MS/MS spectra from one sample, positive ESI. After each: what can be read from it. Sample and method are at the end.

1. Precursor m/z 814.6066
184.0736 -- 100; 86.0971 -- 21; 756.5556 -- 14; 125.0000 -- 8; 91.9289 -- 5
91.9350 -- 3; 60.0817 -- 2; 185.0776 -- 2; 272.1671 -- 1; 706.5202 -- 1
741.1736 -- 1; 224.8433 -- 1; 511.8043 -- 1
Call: Unassigned. Elutes at 11.6 min.

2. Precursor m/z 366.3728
88.1127 -- 100 C5H14N+; 366.3739 -- 55 C24H48NO+ (precursor); 83.0863 -- 24 C6H11+; 69.0707 -- 23 C5H9+; 97.1018 -- 22 C7H13+
91.9320 -- 17; 57.0708 -- 17 C4H9+; 349.3469 -- 16 C24H45O+ (loss of NH3); 81.0706 -- 15 C6H9+; 71.0864 -- 15 C5H11+
95.0862 -- 14 C7H11+; 100.0765 -- 8 C5H10NO+; 331.3370 -- 6 C24H43+ (loss of H2O + NH3); 55.0551 -- 6 C4H7+
Call: The ion is C24H48NO+. Elutes at 10.3 min.

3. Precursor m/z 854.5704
184.0735 -- 100 C5H15NO4P+; 86.0971 -- 19 C5H12N+; 125.0004 -- 12 C2H6O4P+; 248.8281 -- 3; 140.8640 -- 3
286.8935 -- 3; 498.8367 -- 3; 60.0816 -- 3; 183.1701 -- 2
Call: [M+H]+ of PC 42:10, C50H80NO8P (rule-based lipid annotation). Elutes at 10.1 min.

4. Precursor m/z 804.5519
184.0736 -- 100 C5H15NO4P+; 86.0971 -- 21 C5H12N+; 125.0002 -- 12 C2H6O4P+; 804.5530 -- 8 C46H79NO8P+ (precursor); 413.2678 -- 8
60.0816 -- 4; 414.2697 -- 2; 73.0292 -- 2; 91.9296 -- 2; 185.0771 -- 1
104.1078 -- 1
Call: phosphatidylcholine; PC 38:7; C46H78NO8P; [M+H]+. Elutes at 10.8 min.

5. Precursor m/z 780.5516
184.0736 -- 100 C5H15NO4P+; 86.0971 -- 23 C5H12N+; 125.0001 -- 14 C2H6O4P+; 780.5533 -- 8 C44H79NO8P+ (precursor); 60.0816 -- 5 C3H10N+
91.9294 -- 5; 185.0772 -- 4
Call: [M+H]+ of PC 36:5, C44H78NO8P (rule-based lipid annotation). Elutes at 10.4 min.

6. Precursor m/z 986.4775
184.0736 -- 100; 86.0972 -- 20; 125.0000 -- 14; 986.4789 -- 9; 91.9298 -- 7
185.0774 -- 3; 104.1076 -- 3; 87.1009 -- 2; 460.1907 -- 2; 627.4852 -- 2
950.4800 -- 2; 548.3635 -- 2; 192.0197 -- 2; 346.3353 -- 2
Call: No confident match or formula. Elutes at 10.3 min.

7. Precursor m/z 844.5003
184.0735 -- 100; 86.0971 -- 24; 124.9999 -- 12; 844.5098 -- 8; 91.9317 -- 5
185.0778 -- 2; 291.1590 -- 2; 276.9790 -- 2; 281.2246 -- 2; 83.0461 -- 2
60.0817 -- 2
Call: Not annotated. Elutes at 9.9 min.

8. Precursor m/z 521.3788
521.3823 -- 100 C29H54NaO6+ (precursor); 57.0708 -- 14 C4H9+; 355.2838 -- 12; 127.1118 -- 10 C8H15O+; 377.2657 -- 8 C21H38NaO4+
327.2542 -- 6; 349.2358 -- 5 C19H34NaO4+; 57.9321 -- 4; 71.0863 -- 4 C5H11+; 155.1431 -- 3 C10H19O+
67.0551 -- 3 C5H7+; 81.0706 -- 3 C6H9+; 85.1018 -- 3 C6H13+; 91.9342 -- 2
Call: Ion C29H54NaO6+, likely [M+Na]+ of C29H54O6; structure open. Class: Glycerolipids. Elutes at 10.5 min.

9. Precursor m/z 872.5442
184.0737 -- 100; 86.0971 -- 23 C5H12N+; 125.0004 -- 12; 872.5334 -- 12; 146.9822 -- 5 C2H5NaO4P+
273.2270 -- 3; 758.9149 -- 3; 623.2125 -- 3; 80.0612 -- 3; 560.9118 -- 3
391.6987 -- 3; 575.6974 -- 3; 444.3033 -- 3
Call: The ion is C47H80NNaO10P+. Another ion of the same compound would help confirm this. Elutes at 11.0 min.

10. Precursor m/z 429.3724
165.0912 -- 100 C10H13O2+; 429.3734 -- 80 C29H49O2+ (precursor); 163.1120 -- 20 C11H15O+; 71.0862 -- 15 C5H11+; 57.0707 -- 13 C4H9+
149.0961 -- 12 C10H13O+; 205.1219 -- 12 C13H17O2+; 177.0906 -- 12 C11H13O2+; 191.1070 -- 11 C12H15O2+; 219.1385 -- 9 C14H19O2+
95.0863 -- 8 C7H11+; 81.0707 -- 6 C6H9+; 85.1021 -- 6 C6H13+; 137.0966 -- 6 C9H13O+
Call: The ion is C29H49O2+. Elutes at 9.9 min.
Chance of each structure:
- Cc1c(C)c2c(c(C)c1O)C=CC(C)(CCCC(C)CCCC(C)CCCC(C)C)O2 as [M+H]+: 0.12
- Tocopherylquinone, CC1=C(C)C(=O)C(CCC(C)(O)CCCC(C)CCCC(C)CCCC(C)C)=C(C)C1=O as [M+H-H2O]+: 0.09
- Cc1c(C)c2c(c(C)c1O)CCC(C)(CCCC(C)CCCC(C)CCCC(C)(C)O)O2 as [M+H-H2O]+: 0.04
- 13-hydroxy-alpha-tocopherol, Cc1c(C)c2c(c(C)c1O)CCC(C)(CCCC(C)CCCC(C)CCCC(C)CO)O2 as [M+H-H2O]+: 0.03
- none of these: 0.72

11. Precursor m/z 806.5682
184.0736 -- 100 C5H15NO4P+; 86.0971 -- 20 C5H12N+; 125.0002 -- 11 C2H6O4P+; 806.5699 -- 6 C46H81NO8P+ (precursor); 60.0816 -- 4
185.0773 -- 3; 104.1077 -- 1; 98.9845 -- 1; 71.0737 -- 1
Call: [M+H]+ of PC 38:6, C46H80NO8P (rule-based lipid annotation). Elutes at 11.2 min.

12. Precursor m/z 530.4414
57.0707 -- 100 C4H9+; 369.2997 -- 89 C22H41O4+; 71.0863 -- 88 C5H11+; 341.2699 -- 83 C20H37O4+; 355.2847 -- 77 C21H39O4+
127.1117 -- 31 C8H15O+; 81.0705 -- 30 C6H9+; 95.0862 -- 26 C7H11+; 85.1020 -- 25 C6H13+; 141.1278 -- 24 C9H17O+
88.1128 -- 21; 91.9320 -- 19; 155.1434 -- 17 C10H19O+; 109.1020 -- 9 C8H13+
Call: The ion is C30H60NO6+. Elutes at 11.5 min.

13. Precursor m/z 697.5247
697.5258 -- 100 C37H75N2NaO6P+ (precursor); 514.4608 -- 90; 119.0860 -- 72 C9H11+; 638.4538 -- 61 C34H66NNaO6P+ (loss of C3H9N); 86.0972 -- 59 C5H12N+
146.9818 -- 55; 91.9318 -- 19; 413.3264 -- 19; 515.4622 -- 18; 639.4574 -- 8
135.0808 -- 7 C9H11O+; 59.0612 -- 7 C2H7N2+; 71.0861 -- 6 C5H11+; 107.0862 -- 6 C8H11+
Call: Ion C37H75N2NaO6P+, likely [M+Na]+ of C37H75N2O6P; structure open. Elutes at 10.3 min.

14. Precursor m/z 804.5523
184.0736 -- 100 C5H15NO4P+; 86.0971 -- 23 C5H12N+; 125.0003 -- 11 C2H6O4P+; 413.2650 -- 6; 804.5488 -- 6 C46H79NO8P+ (precursor)
60.0816 -- 3; 414.2689 -- 3; 185.0770 -- 2; 71.0736 -- 2; 91.9328 -- 1
98.9849 -- 1
Call: Fragments are those of a phosphatidylcholine. Mass fits PC 38:7, C46H78NO8P, as [M+H]+. Elutes at 10.2 min.

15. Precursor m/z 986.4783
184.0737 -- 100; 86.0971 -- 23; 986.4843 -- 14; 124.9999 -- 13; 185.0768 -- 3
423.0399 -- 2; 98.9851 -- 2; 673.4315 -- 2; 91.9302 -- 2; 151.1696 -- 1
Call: Not annotated. Elutes at 9.7 min.

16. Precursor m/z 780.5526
184.0735 -- 100 C5H15NO4P+; 86.0971 -- 18 C5H12N+; 125.0000 -- 11 C2H6O4P+; 780.5553 -- 8 C44H79NO8P+ (precursor); 60.0816 -- 3
185.0774 -- 2; 71.0738 -- 2; 91.9301 -- 1
Call: Fragments are those of a phosphatidylcholine. Mass fits PC 36:5, C44H78NO8P, as [M+H]+. Elutes at 10.9 min.

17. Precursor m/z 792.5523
184.0736 -- 100 C5H15NO4P+; 86.0971 -- 23 C5H12N+; 125.0003 -- 10 C2H6O4P+; 792.5566 -- 6 C45H79NO8P+ (precursor); 60.0817 -- 3
91.9308 -- 2; 104.1074 -- 2; 298.1600 -- 2; 366.1032 -- 2; 528.3910 -- 1
184.0485 -- 1; 77.0550 -- 1; 64.0707 -- 1; 64.9077 -- 1
Call: The ion is C45H79NO8P+. Class: Glycerophospholipids. Elutes at 11.4 min.

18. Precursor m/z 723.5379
723.5416 -- 100 C39H77N2NaO6P+ (precursor); 540.4758 -- 90; 86.0971 -- 60 C5H12N+; 664.4673 -- 47 C36H68NNaO6P+ (loss of C3H9N); 146.9820 -- 47
541.4781 -- 19; 665.4714 -- 10; 500.4823 -- 8; 71.0737 -- 6; 88.1127 -- 6 C5H14N+
60.0532 -- 3; 67.0550 -- 2; 280.2647 -- 2; 59.0613 -- 2
Call: Ion C39H77N2NaO6P+, likely [M+Na]+ of C39H77N2O6P; structure open. Class: Sphingolipids. Elutes at 10.6 min.

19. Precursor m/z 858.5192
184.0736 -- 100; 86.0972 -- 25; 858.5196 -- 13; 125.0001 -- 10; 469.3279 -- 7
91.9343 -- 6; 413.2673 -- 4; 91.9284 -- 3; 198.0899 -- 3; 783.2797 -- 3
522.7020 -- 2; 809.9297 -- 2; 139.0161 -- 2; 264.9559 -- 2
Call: Unassigned. Elutes at 9.4 min.

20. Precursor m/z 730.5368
184.0735 -- 100 C5H15NO4P+; 86.0971 -- 17 C5H12N+; 730.5378 -- 10 C40H77NO8P+ (precursor); 125.0001 -- 10 C2H6O4P+; 60.0816 -- 3
185.0771 -- 2; 91.9320 -- 2; 104.1075 -- 1; 71.0737 -- 1
Call: Level 3: PC 32:2 | C40H76NO8P | [M+H]+. Elutes at 11.3 min.

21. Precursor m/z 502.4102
341.2693 -- 100 C20H37O4+; 57.0708 -- 72 C4H9+; 59.0612 -- 46; 327.2530 -- 45 C19H35O4+; 127.1122 -- 37 C8H15O+
91.9319 -- 33; 71.0864 -- 26 C5H11+; 88.1127 -- 24; 342.2711 -- 8; 85.1021 -- 7 C6H13+
313.2370 -- 7 C18H33O4+; 355.2834 -- 7 C21H39O4+; 89.0600 -- 6; 334.6797 -- 6
Call: The ion is C28H56NO6+. Class: Glycerolipids. Elutes at 9.6 min.

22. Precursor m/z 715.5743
184.0735 -- 100 C5H15NO4P+; 86.0970 -- 15 C5H12N+; 125.0001 -- 10; 59.0612 -- 9 C2H7N2+; 73.0291 -- 8 C3H5O2+
91.9305 -- 7; 185.0772 -- 4; 715.5682 -- 3; 649.3903 -- 2; 274.8311 -- 2
663.9182 -- 2; 245.0533 -- 2; 258.7135 -- 2; 60.0817 -- 2
Call: [M+H]+ of SM 35:2;O2, C40H79N2O6P (rule-based lipid annotation). Elutes at 11.6 min.

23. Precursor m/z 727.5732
184.0736 -- 100 C5H15NO4P+; 119.0858 -- 48 C9H11+; 86.0971 -- 17 C5H12N+; 125.0000 -- 9; 120.0890 -- 6
682.4761 -- 3; 709.5074 -- 2; 681.4691 -- 2; 91.9333 -- 2; 59.0612 -- 2
539.2247 -- 1; 349.4110 -- 1; 185.0778 -- 1; 60.0815 -- 1
Call: [M+H]+ of SM 36:3;O2, C41H79N2O6P (rule-based lipid annotation). Elutes at 11.1 min.

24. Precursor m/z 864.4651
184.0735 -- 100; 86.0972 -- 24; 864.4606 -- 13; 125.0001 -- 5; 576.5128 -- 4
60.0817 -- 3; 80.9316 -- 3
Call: No confident match or formula. Elutes at 9.8 min.

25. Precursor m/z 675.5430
184.0735 -- 100 C5H15NO4P+; 86.0972 -- 13 C5H12N+; 91.9294 -- 10; 125.0001 -- 10; 91.9356 -- 3
59.0500 -- 3; 675.5440 -- 2 C37H76N2O6P+ (precursor); 60.0817 -- 2; 571.3656 -- 2; 104.1076 -- 2
634.7422 -- 2; 578.5083 -- 2; 290.1419 -- 2; 185.0760 -- 2
Call: Fragments are those of a sphingomyelin. Mass fits SM 32:1;O2, C37H75N2O6P, as [M+H]+. Only the total of carbons and double bonds is known. Elutes at 11.3 min.

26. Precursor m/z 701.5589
184.0736 -- 100 C5H15NO4P+; 86.0971 -- 15 C5H12N+; 125.0001 -- 10; 91.9324 -- 6; 60.0816 -- 3
185.0768 -- 3; 701.5521 -- 2; 104.1070 -- 2; 73.0290 -- 1; 59.0500 -- 1
Call: SM 34:2;O2, C39H77N2O6P, [M+H]+; sphingomyelin by its class-specific fragments. Sum composition; the individual chains are not resolved. Elutes at 11.7 min.

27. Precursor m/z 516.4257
355.2845 -- 100 C21H39O4+; 327.2533 -- 59 C19H35O4+; 57.0708 -- 51 C4H9+; 127.1120 -- 42 C8H15O+; 71.0863 -- 19 C5H11+
356.2891 -- 13; 155.1430 -- 11 C10H19O+; 109.1017 -- 11 C8H13+; 85.1018 -- 10 C6H13+; 81.0705 -- 10 C6H9+
95.0861 -- 9 C7H11+; 67.0550 -- 8 C5H7+; 328.2559 -- 7; 91.9290 -- 4
Call: Ion C29H58NO6+, likely [M+NH4]+ of C29H54O6; structure open. Class: Glycerolipids. Elutes at 10.7 min.

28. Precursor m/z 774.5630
184.0736 -- 100 C5H15NO4P+; 86.0972 -- 17 C5H12N+; 774.5656 -- 12 C42H81NO9P+ (precursor); 125.0003 -- 10 C2H6O4P+; 91.9320 -- 6
60.0816 -- 4; 185.0777 -- 3; 73.0291 -- 1
Call: The ion is C42H81NO9P+. Class: Glycerophospholipids. Elutes at 10.8 min.

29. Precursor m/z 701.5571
184.0736 -- 100 C5H15NO4P+; 119.0859 -- 36 C9H11+; 120.0893 -- 17; 86.0971 -- 14 C5H12N+; 125.0002 -- 8
701.5597 -- 4 C39H78N2O6P+ (precursor); 683.4758 -- 4; 60.0816 -- 2; 256.2636 -- 2; 121.0927 -- 2
185.0766 -- 2; 104.1075 -- 2; 684.4814 -- 2; 91.0548 -- 1
Call: [M+H]+ of SM 34:2;O2, C39H77N2O6P (rule-based lipid annotation). Elutes at 11.2 min.

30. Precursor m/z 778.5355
184.0736 -- 100 C5H15NO4P+; 86.0972 -- 20 C5H12N+; 125.0003 -- 10 C2H6O4P+; 59.0500 -- 9 C3H7O+; 778.5363 -- 9 C44H77NO8P+ (precursor)
91.9292 -- 6; 60.0816 -- 3; 185.0767 -- 2; 98.9846 -- 1; 327.9048 -- 1
525.7577 -- 1; 454.3742 -- 1; 70.0360 -- 1; 221.2149 -- 1
Call: phosphatidylcholine; PC 36:6; C44H76NO8P; [M+H]+. Sum composition; the individual chains are not resolved. Elutes at 10.0 min.

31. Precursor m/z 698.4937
119.0859 -- 100 C9H11+; 413.3270 -- 23 C24H45O5+; 135.0809 -- 14 C9H11O+; 514.4590 -- 12; 71.0863 -- 12 C5H11+
95.0860 -- 11 C7H11+; 547.4008 -- 11 C33H55O6+; 267.2684 -- 10 C18H35O+; 86.0972 -- 10; 111.0446 -- 9 C6H7O2+
57.0707 -- 8 C4H9+; 146.9819 -- 8; 638.4549 -- 8; 107.0862 -- 7 C8H11+
Call: Ion C42H68NO7+, likely [M+NH4]+ of C42H64O7; structure open. Elutes at 10.3 min.
Chance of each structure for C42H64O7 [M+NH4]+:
- CCCCCCCCCCCCCCCCCC(=O)OCC(O)C1OC(c2ccc(C)c(C)c2)OC2COC(c3ccc(C)c(C)c3)OC21: 0.47
- none of these: 0.53

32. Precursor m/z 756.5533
184.0736 -- 100 C5H15NO4P+; 86.0971 -- 19 C5H12N+; 756.5536 -- 11 C42H79NO8P+ (precursor); 125.0001 -- 9 C2H6O4P+; 60.0816 -- 4 C3H10N+
185.0774 -- 2; 71.0739 -- 1; 74.0971 -- 1; 104.1076 -- 1
Call: phosphatidylcholine; PC 34:3; C42H78NO8P; [M+H]+. Elutes at 11.2 min.

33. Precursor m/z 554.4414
554.4405 -- 100 C32H60NO6+ (precursor); 340.3214 -- 94 C21H42NO2+; 283.2639 -- 50 C18H35O2+; 102.0919 -- 34 C5H12NO+; 123.1171 -- 32 C9H15+
91.9292 -- 28; 59.0613 -- 19; 81.0706 -- 19 C6H9+; 91.9357 -- 8; 71.0863 -- 7 C5H11+
284.2657 -- 7; 57.0708 -- 6 C4H9+; 73.0293 -- 5 C3H5O2+; 89.0604 -- 5
Call: The ion is C32H60NO6+. Class: Fatty Acyls. Elutes at 10.3 min.

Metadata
Organism: Homo sapiens
Acquired on: Q-Exactive
Preparation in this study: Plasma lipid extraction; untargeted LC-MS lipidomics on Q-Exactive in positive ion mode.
Sample: method: positive mode LC-MS, Q-Exactive; clinical group: early-stage lung cancer; material: plasma
Study: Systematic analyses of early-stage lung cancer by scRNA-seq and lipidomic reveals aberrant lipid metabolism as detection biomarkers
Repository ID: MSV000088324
